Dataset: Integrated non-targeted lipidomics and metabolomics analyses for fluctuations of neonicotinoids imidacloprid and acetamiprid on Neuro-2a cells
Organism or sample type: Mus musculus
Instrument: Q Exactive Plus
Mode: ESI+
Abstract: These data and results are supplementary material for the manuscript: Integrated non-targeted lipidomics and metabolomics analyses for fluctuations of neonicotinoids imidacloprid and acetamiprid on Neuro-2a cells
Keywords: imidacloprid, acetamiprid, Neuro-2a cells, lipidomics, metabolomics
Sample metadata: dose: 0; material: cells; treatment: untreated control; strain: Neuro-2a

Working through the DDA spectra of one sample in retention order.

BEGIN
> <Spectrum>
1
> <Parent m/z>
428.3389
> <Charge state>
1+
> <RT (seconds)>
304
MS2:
57.0709: 31 "C4H9+"
67.0552: 27 "C5H7+"
69.0708: 72 "C5H9+"
71.0866: 26 "C5H11+"
81.0708: 63 "C6H9+"
83.0864: 73 "C6H11+"
95.0863: 87 "C7H11+"
97.1020: 92 "C7H13+"
109.1019: 76 "C8H13+"
111.1175: 100 "C8H15+"
121.1019: 39 "C9H13+"
123.1174: 54 "C9H15+"
133.1016: 22 "C10H13+"
135.1174: 41 "C10H15+"
137.1329: 30 "C10H17+"
149.1330: 33 "C11H17+"
167.0564: 21
301.2901: 40 "C22H37+"
319.3003: 98
321.3156: 23
338.3429: 55 "C22H44NO+"
359.0289: 33
END
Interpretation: The ion is C24H46NO5+.

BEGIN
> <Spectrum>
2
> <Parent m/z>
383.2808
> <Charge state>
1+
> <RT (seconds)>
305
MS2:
69.0708: 5 "C5H9+"
71.0865: 6 "C5H11+"
81.0707: 8 "C6H9+"
83.0864: 8 "C6H11+"
95.0864: 9 "C7H11+"
97.1019: 10 "C7H13+"
99.0812: 6 "C6H11O+"
107.0862: 5 "C8H11+"
109.0655: 5 "C7H9O+"
109.1018: 7 "C8H13+"
111.1174: 6 "C8H15+"
121.1019: 6 "C9H13+"
123.1175: 5 "C9H15+"
135.1174: 6 "C10H15+"
149.1330: 6 "C11H17+"
165.1281: 22 "C11H17O+"
235.1701: 11 "C15H23O2+"
291.2329: 100 "C19H31O2+"
292.2363: 16
303.3063: 5
309.2434: 12 "C19H33O3+"
338.3428: 5
END
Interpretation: Likely formula C22H38O5 ([M+H]+, ion C22H39O5+). Class: Fatty Acyls.
Possible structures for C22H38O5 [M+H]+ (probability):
  CCCCCc1cc(C)c(CCCCCCCCC(=O)OCC(O)CO)o1 (in silico): 8%
  CCCCc1oc(CCCCCCCCC(=O)OCC(O)CO)c(C)c1C (in silico): 4%
  other: 88%

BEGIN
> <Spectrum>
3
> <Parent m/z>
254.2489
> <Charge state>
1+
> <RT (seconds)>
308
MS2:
57.0709: 6 "C4H9+"
67.0552: 3 "C5H7+"
69.0709: 8 "C5H9+"
71.0501: 3 "C4H7O+"
71.0865: 5 "C5H11+"
81.0707: 11 "C6H9+"
83.0864: 9 "C6H11+"
85.0656: 3 "C5H9O+"
85.1020: 3 "C6H13+"
95.0863: 14 "C7H11+"
97.1019: 8 "C7H13+"
98.9849: 7
99.0812: 3 "C6H11O+"
107.0863: 3 "C8H11+"
109.1019: 10 "C8H13+"
111.1175: 3 "C8H15+"
121.1017: 5 "C9H13+"
123.1174: 5 "C9H15+"
135.1174: 5 "C10H15+"
137.1329: 3 "C10H17+"
149.1329: 3
254.2486: 100 "precursor"
END
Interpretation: The ion is C16H32NO+.

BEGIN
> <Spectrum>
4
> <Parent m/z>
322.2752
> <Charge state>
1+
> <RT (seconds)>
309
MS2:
71.0865: 21 "C5H11+"
81.0707: 7 "C6H9+"
95.0863: 10 "C7H11+"
99.0812: 31 "C6H11O+"
109.1018: 12 "C8H13+"
114.0920: 9 "C6H12NO+"
121.1018: 7 "C9H13+"
128.1075: 9 "C7H14NO+"
135.1174: 6 "C10H15+"
142.1230: 9 "C8H16NO+"
149.1330: 7 "C11H17+"
154.1231: 8 "C9H16NO+"
165.1279: 16 "C11H17O+"
168.1387: 10 "C10H18NO+"
175.1488: 16 "C13H19+"
193.1595: 11 "C13H21O+"
198.1494: 13 "C11H20NO2+"
224.2015: 40 "C14H26NO+"
235.1697: 7
291.2326: 100 "C19H31O2+"
292.2360: 18
322.2748: 26 "precursor"
END
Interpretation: Likely formula C20H35NO2 ([M+H]+, ion C20H36NO2+). Class: Fatty Acyls.
Possible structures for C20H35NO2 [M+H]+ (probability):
  CCCCCc1cc(C)c(CCCCCCCCC(=O)NC)o1 (in silico): 10%
  other: 90%

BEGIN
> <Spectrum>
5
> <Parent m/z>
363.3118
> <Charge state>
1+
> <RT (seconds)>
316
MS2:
57.0709: 20 "C4H9+"
71.0866: 27 "C5H11+"
85.1021: 19 "C6H13+"
89.0606: 100
97.1020: 4 "C7H13+"
107.0711: 9 "C4H11O3+"
130.0869: 5
133.0865: 30
151.0969: 9 "C6H15O4+"
END
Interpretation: Formula C20H42O5, ion [M+H]+. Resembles 3,6,9,12-Tetraoxatetracosan-1-ol (CCCCCCCCCCCCOCCOCCOCCOCCO) but not peak for peak; possibly an isomer. Chain, branch and double-bond positions are not determined.

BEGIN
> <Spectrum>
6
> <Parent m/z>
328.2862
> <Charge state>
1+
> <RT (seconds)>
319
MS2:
57.0709: 6 "C4H9+"
71.0865: 7 "C5H11+"
72.0454: 10 "C3H6NO+"
81.0709: 5 "C6H9+"
83.0865: 5 "C6H11+"
85.1021: 5 "C6H13+"
90.0558: 100 "C3H8NO2+"
95.0864: 9 "C7H11+"
98.9850: 35
109.1019: 6 "C8H13+"
239.2379: 10 "C16H31O+"
268.2647: 6 "C17H34NO+"
296.2960: 23
297.2990: 5
310.2737: 6
310.3104: 4
END
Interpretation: Likely formula C19H37NO3 ([M+H]+, ion C19H38NO3+).
Possible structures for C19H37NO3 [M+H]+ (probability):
  Ala-C16:0, CCCCCCCCCCCCCCCC(=O)NC(C)C(=O)O: 10%
  other: 90%

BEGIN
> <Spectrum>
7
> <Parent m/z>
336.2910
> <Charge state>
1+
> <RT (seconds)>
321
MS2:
71.0865: 26 "C5H11+"
81.0708: 14 "C6H9+"
83.0864: 10 "C6H11+"
93.0707: 9 "C7H9+"
95.0864: 20 "C7H11+"
97.1020: 10 "C7H13+"
99.0813: 36 "C6H11O+"
109.1019: 18 "C8H13+"
121.1019: 10 "C9H13+"
128.1076: 10 "C7H14NO+"
135.1174: 8 "C10H15+"
142.1233: 10 "C8H16NO+"
156.1389: 10 "C9H18NO+"
165.1281: 21 "C11H17O+"
168.1389: 9 "C10H18NO+"
175.1490: 15 "C13H19+"
193.1595: 10 "C13H21O+"
212.1655: 10 "C12H22NO2+"
238.2174: 58 "C15H28NO+"
291.2329: 100 "C19H31O2+"
292.2363: 16
336.2908: 29 "precursor"
END
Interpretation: Likely formula C21H37NO2 ([M+H]+, ion C21H38NO2+).

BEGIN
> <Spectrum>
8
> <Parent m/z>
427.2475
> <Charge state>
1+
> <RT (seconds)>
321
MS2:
74.0974: 6
80.9488: 4
81.0709: 5 "C6H9+"
83.0866: 4 "C6H11+"
95.0864: 8 "C7H11+"
109.1018: 9 "C8H13+"
123.1176: 3 "C9H15+"
167.1051: 85 "C8H16NaO2+"
168.1081: 5
171.0059: 11
189.0167: 58 "C8H6NaO4+"
190.0199: 4
301.1421: 36 "C16H22NaO4+"
302.1456: 4
315.1216: 58 "C16H20NaO5+"
316.1256: 7
319.3005: 6
385.1799: 5
427.2480: 100 "precursor"
END
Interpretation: Likely formula C24H36O5 ([M+Na]+, ion C24H36NaO5+). Class: Benzene and substituted derivatives.
Possible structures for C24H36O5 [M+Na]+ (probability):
  CCCCC(CC)COC(=O)c1ccccc1C(=O)OCC(CC)CCC(C)=O (in silico): 8%
  2-O-octanoyl 1-O-octyl benzene-1,2-dicarboxylate, CCCCCCCCOC(=O)c1ccccc1C(=O)OC(=O)CCCCCCC: 5%
  other: 87%

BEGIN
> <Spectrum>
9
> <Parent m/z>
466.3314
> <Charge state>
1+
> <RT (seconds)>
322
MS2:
67.9933: 5
155.0112: 5 "C3H8O5P+"
294.3167: 100 "C20H40N+"
295.3199: 18
312.3271: 35 "C20H42NO+"
313.3305: 6
392.2937: 6 "C20H43NO4P+"
448.3205: 5 "C23H47NO5P+"
END
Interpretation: Likely formula C23H48NO6P ([M+H]+, ion C23H49NO6P+). Class: Glycerophospholipids.
Possible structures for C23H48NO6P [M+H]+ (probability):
  CCCCCCCCC=CCCCCCCCCNCCOP(=O)(O)OCC(O)CO (in silico): 9%
  other: 91%

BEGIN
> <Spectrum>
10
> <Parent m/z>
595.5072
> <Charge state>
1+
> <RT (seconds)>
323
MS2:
70.0661: 21 "C4H8N+"
115.0873: 100 "C5H11N2O+"
116.0714: 8 "C5H10NO2+"
209.1909: 4 "C14H25O+"
305.2601: 8 "C19H33N2O+"
323.2704: 11 "C19H35N2O2+"
324.2517: 6
341.2806: 5
END
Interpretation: Likely formula C35H66N2O5 ([M+H]+, ion C35H67N2O5+). Class: Carboxylic acids and derivatives.
Possible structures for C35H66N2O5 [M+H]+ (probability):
  CCCCCCC=CCCCCCCCC(=O)OC(CCCCCC)CCCCCCC(=O)NC(CCCN)C(=O)O: 45%
  CCCCC=CCCCCCCCC(=O)OC(CCCCCCCC)CCCCCCC(=O)NC(CCCN)C(=O)O: 7%
  other: 48%

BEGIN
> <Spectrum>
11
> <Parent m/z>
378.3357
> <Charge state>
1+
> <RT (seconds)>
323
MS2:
57.0709: 5 "C4H9+"
64.0168: 5 "C2H3NNa+"
69.0711: 2 "C5H9+"
71.0865: 4 "C5H11+"
80.9487: 3
81.0708: 1 "C6H9+"
83.0861: 2 "C6H11+"
85.1021: 5 "C6H13+"
89.0606: 8
95.0864: 4 "C7H11+"
97.1020: 6 "C7H13+"
98.1096: 1
109.1019: 6 "C8H13+"
121.1018: 1 "C9H13+"
123.1174: 4 "C9H15+"
133.0863: 4
141.0913: 3 "C8H13O2+"
141.1278: 1 "C9H17O+"
151.1485: 3 "C11H19+"
332.2939: 13 "C20H39NNaO+"
333.2968: 1
378.3365: 100 "precursor"
END
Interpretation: The ion is C22H45NNaO2+. Another ion of the same compound would help confirm this.

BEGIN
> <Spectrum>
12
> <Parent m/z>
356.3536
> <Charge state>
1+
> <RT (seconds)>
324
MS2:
91.0582: 6
99.0925: 47
100.0765: 29 "C5H10NO+"
115.9648: 6
117.1029: 16
133.9753: 5
296.2960: 100 "C19H38NO+"
297.2993: 5
308.9010: 4
END
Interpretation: The ion is C22H46NO2+.

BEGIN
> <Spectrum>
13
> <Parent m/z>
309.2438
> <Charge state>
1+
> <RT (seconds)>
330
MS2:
71.0865: 15 "C5H11+"
81.0708: 13 "C6H9+"
83.0865: 10 "C6H11+"
93.0708: 15 "C7H9+"
95.0864: 16 "C7H11+"
97.1021: 10 "C7H13+"
99.0813: 24 "C6H11O+"
107.0863: 17 "C8H11+"
109.1020: 8 "C8H13+"
119.0863: 8 "C9H11+"
121.1019: 11 "C9H13+"
135.1174: 9 "C10H15+"
149.1331: 12 "C11H17+"
161.1332: 8 "C12H17+"
163.1488: 8 "C12H19+"
165.1282: 19 "C11H17O+"
175.1490: 8 "C13H19+"
193.1596: 19 "C13H21O+"
235.1702: 8 "C15H23O2+"
291.2330: 69 "C19H31O2+"
292.2364: 12
309.2436: 100 "precursor"
END
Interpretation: The ion is C19H33O3+.

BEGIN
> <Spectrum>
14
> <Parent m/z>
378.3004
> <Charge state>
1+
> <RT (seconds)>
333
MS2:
57.0709: 4 "C4H9+"
64.0168: 5
71.0866: 8 "C5H11+"
80.9487: 6
88.0766: 100 "C4H10NO+"
89.0606: 10
95.0863: 5 "C7H11+"
97.1022: 4 "C7H13+"
99.0816: 5 "C6H11O+"
109.1019: 4 "C8H13+"
133.0866: 5
280.2277: 15
291.2331: 20 "C19H31O2+"
332.2936: 31
333.2965: 6
378.2998: 9 "precursor"
END
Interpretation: The ion is C23H40NO3+.

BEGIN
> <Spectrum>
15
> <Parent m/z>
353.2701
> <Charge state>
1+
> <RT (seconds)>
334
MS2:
71.0865: 6 "C5H11+"
81.0708: 5 "C6H9+"
93.0707: 5 "C7H9+"
95.0864: 6 "C7H11+"
99.0813: 11 "C6H11O+"
107.0863: 5 "C8H11+"
109.0655: 4 "C7H9O+"
121.1019: 4 "C9H13+"
165.1281: 22 "C11H17O+"
193.1595: 6 "C13H21O+"
235.1701: 10 "C15H23O2+"
291.2329: 100 "C19H31O2+"
292.2362: 17
353.2701: 13 "precursor"
END
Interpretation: Likely formula C21H36O4 ([M+H]+, ion C21H37O4+). Class: Fatty Acyls.
Possible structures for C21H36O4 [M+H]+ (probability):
  CCCCCc1cc(C)c(CCCCCCCCC(=O)OCCO)o1 (in silico): 15%
  CCCCc1oc(CCCCCCCCC(=O)OCCO)c(C)c1C (in silico): 3%
  other: 82%

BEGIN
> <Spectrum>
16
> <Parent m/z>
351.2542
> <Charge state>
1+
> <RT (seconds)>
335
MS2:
60.0818: 39
71.0866: 8 "C5H11+"
81.0708: 6 "C6H9+"
93.0707: 5 "C7H9+"
95.0864: 8 "C7H11+"
99.0812: 12 "C6H11O+"
109.0656: 10 "C7H9O+"
109.1019: 6 "C8H13+"
119.0862: 5 "C9H11+"
137.0966: 6 "C9H13O+"
165.1281: 100 "C11H17O+"
166.1318: 5
173.1329: 4 "C13H17+"
191.1437: 8 "C13H19O+"
252.2334: 9
261.2219: 5
289.2173: 31 "C19H29O2+"
290.2208: 5
291.2330: 13 "C19H31O2+"
351.2541: 11 "precursor"
END
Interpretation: Likely formula C21H34O4 ([M+H]+, ion C21H35O4+).

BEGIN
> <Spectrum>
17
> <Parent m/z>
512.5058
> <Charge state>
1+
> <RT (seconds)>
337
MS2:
71.0865: 4 "C5H11+"
228.2327: 5 "C14H30NO+"
256.2645: 100 "C16H34NO+"
257.2677: 12
274.2754: 5 "C16H36NO2+"
283.2642: 81 "C18H35O2+"
284.2677: 10
512.5060: 40 "precursor"
END
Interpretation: The ion is C32H66NO3+. Class: Fatty Acyls.

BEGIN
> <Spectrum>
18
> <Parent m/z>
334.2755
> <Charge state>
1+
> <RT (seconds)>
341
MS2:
71.0865: 14 "C5H11+"
72.0454: 20 "C3H6NO+"
81.0708: 10 "C6H9+"
95.0864: 15 "C7H11+"
99.0812: 13 "C6H11O+"
107.0862: 11 "C8H11+"
109.1019: 10 "C8H13+"
114.0921: 20 "C6H12NO+"
128.1076: 11 "C7H14NO+"
133.1018: 11 "C10H13+"
142.1232: 7 "C8H16NO+"
149.1331: 8 "C11H17+"
165.1281: 100 "C11H17O+"
166.1322: 9
173.1333: 11 "C13H17+"
175.1124: 9 "C12H15O+"
182.1547: 24 "C11H20NO+"
191.1438: 15 "C13H19O+"
212.1653: 9 "C12H22NO2+"
220.1705: 11 "C14H22NO+"
236.2017: 27 "C15H26NO+"
289.2169: 13 "C19H29O2+"
END
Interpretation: Formula C21H35NO2 ([M+H]+), rings plus double bonds: 5. No structure assigned.

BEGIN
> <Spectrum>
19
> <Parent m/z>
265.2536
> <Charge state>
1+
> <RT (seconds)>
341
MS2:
57.0709: 23 "C4H9+"
67.0552: 23 "C5H7+"
69.0709: 62 "C5H9+"
71.0865: 18 "C5H11+"
81.0708: 59 "C6H9+"
83.0864: 92 "C6H11+"
93.0707: 17 "C7H9+"
95.0863: 91 "C7H11+"
97.0656: 19 "C6H9O+"
97.1020: 100 "C7H13+"
107.0863: 23 "C8H11+"
109.1019: 60 "C8H13+"
111.0812: 22 "C7H11O+"
111.1175: 53 "C8H15+"
121.1019: 58 "C9H13+"
123.1175: 30 "C9H15+"
135.1174: 71 "C10H15+"
137.1329: 17 "C10H17+"
149.1331: 45 "C11H17+"
163.1487: 18 "C12H19+"
247.2430: 56 "C18H31+"
265.2535: 96 "precursor"
END
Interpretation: The ion is C18H33O+. Class: Fatty Acyls.

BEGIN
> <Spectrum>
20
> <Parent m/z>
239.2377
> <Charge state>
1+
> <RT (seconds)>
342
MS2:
55.0553: 10 "C4H7+"
57.0709: 92 "C4H9+"
67.0552: 29 "C5H7+"
69.0709: 27 "C5H9+"
71.0865: 88 "C5H11+"
72.0454: 20
72.0898: 4
81.0708: 55 "C6H9+"
83.0864: 44 "C6H11+"
85.0657: 5 "C5H9O+"
85.1021: 57 "C6H13+"
95.0864: 100 "C7H11+"
96.0897: 6
97.1020: 22 "C7H13+"
109.1019: 48 "C8H13+"
114.0920: 8
123.1175: 13 "C9H15+"
128.1076: 8
142.1232: 6
156.1388: 5
168.1389: 4
182.1545: 4
END
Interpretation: The ion is C16H31O+. Class: Fatty Acyls.
